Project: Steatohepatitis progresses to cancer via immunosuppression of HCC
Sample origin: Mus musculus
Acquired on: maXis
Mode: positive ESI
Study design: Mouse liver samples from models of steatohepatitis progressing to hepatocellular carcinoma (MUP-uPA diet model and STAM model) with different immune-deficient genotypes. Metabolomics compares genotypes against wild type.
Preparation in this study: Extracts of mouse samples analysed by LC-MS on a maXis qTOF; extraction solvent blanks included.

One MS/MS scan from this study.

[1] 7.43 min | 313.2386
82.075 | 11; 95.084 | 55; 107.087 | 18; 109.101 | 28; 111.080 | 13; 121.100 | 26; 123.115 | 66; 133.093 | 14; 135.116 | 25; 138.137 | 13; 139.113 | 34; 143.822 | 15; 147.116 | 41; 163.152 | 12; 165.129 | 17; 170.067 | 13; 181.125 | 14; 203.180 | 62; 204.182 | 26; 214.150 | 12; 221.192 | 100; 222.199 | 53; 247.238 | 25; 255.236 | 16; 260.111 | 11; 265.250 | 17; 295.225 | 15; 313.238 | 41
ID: Ion formula C18H33O4+; adduct and structure open.
Peak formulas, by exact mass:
  m/z 95.084 C7H11+
  m/z 107.087 C8H11+
  m/z 109.101 C8H13+
  m/z 111.080 C7H11O+
  m/z 135.116 C10H15+
  m/z 139.113 C9H15O+
  m/z 147.116 C11H15+
  m/z 165.129 C11H17O+
  m/z 181.125 C11H17O2+
  m/z 203.180 C15H23+
  m/z 221.192 C15H25O+ (C3H8O3 lost)
  m/z 295.225 C18H31O3+ (H2O lost)
  m/z 313.238 C18H33O4+ (precursor)
